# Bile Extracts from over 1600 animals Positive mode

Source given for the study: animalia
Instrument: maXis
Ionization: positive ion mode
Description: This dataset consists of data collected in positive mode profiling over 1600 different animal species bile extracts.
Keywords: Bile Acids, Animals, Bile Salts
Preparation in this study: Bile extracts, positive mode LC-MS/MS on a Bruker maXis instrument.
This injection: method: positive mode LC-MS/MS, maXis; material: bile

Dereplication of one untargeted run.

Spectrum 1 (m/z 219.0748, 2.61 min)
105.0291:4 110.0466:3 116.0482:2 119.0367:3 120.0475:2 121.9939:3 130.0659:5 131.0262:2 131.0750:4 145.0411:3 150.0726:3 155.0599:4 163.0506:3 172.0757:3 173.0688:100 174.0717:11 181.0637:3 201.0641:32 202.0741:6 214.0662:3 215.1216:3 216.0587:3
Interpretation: C11H11N2O3+; most likely C11H10N2O3 as [M+H]+. No structure assigned. Likely class: Diazanaphthalenes. Confidence 0.96.
Possible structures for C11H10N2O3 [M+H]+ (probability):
- O=C(O)CCc1nc2ccccc2c(=O)[nH]1: 0.41
- none of these: 0.59

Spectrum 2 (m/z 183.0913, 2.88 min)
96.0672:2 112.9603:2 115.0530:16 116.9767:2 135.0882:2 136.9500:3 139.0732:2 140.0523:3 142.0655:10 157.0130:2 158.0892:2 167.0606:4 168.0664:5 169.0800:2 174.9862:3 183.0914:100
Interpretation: The ion is C12H11N2+. Confidence 1.00.

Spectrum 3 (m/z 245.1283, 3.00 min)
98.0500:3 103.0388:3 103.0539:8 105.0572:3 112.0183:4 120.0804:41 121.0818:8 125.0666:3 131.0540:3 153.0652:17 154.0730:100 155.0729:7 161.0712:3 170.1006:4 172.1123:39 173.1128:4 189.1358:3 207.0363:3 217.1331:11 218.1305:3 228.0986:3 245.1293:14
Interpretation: Fragments: 217.1331 C13H17N2O+, 172.1123 C12H14N+, 153.0652 C7H9N2O2+, 120.0804 C8H10N+. The ion is C14H17N2O2+. Confidence 1.00.

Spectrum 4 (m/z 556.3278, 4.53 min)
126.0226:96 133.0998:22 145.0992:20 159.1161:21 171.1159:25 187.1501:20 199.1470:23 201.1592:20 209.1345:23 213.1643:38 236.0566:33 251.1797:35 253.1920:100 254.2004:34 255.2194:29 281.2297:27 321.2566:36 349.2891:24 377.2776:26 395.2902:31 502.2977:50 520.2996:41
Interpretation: Fragment formulas: 502.2977 C29H44NO4S+, 395.2902 C27H39O2+, 321.2566 C21H37S+, 253.1920 C19H25+, 236.0566 C8H14NO5S+, 126.0226 C2H8NO3S+. [M+H-H2O]+ of C29H51NO8S: CC(CCC(O)C(C)C(=O)NCCS(=O)(=O)O)C1CCC2C3C(O)CC4CC(O)CCC4(C)C3CC(O)C12C, or an isomer much like it. Confidence 0.90.
Possible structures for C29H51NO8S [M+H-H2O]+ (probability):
- CC(CCC(O)C(C)C(=O)NCCS(=O)(=O)O)C1CCC2C3C(O)CC4CC(O)CCC4(C)C3CC(O)C12C: 0.21
- none of these: 0.79

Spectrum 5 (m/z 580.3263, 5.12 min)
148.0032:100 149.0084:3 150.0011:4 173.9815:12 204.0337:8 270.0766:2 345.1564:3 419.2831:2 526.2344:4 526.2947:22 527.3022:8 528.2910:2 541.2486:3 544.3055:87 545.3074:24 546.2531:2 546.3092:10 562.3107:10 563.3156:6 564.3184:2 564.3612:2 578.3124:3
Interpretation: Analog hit: Taurodeoxycholic acid | CC(CCC(=O)NCCS(=O)(=O)O)C1CCC2C3CCC4CC(O)CCC4(C)C3CC(O)C12C | [M+Na]+ | delta +58.0419 | +C3H6O. 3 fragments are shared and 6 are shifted. That gives C29H51NO7S ([M+Na]+). The scaffold is a hypothesis.

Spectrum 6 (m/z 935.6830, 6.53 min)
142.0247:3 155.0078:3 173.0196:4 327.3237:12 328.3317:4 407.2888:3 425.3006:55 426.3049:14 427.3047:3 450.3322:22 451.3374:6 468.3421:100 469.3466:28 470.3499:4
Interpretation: The ion is C46H101N2O12P2+. Confidence 0.98.

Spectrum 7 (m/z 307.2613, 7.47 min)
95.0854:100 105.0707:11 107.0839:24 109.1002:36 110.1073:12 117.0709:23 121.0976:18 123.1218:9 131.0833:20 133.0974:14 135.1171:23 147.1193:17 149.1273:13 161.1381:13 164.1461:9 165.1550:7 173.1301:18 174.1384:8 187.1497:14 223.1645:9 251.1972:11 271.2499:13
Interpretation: The ion is C20H35O2+. Confidence 0.99.

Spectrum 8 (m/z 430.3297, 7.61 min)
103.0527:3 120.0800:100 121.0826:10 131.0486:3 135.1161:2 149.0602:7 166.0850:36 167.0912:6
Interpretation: Main product ions: 166.0850 C9H12NO2+, 149.0602 C9H9O2+, 120.0800 C8H10N+. C27H44NO3+; most likely C27H43NO3 as [M+H]+. No structure assigned. Confidence 1.00.

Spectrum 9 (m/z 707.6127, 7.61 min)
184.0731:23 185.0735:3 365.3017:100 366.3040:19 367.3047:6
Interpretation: The ion is C42H84NaO6+. Confidence 0.98.

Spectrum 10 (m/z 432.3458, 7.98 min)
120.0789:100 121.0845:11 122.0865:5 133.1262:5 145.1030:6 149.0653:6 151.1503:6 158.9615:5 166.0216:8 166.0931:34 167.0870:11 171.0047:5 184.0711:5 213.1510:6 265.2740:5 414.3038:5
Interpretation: The ion is C27H46NO3+. Confidence 0.98.
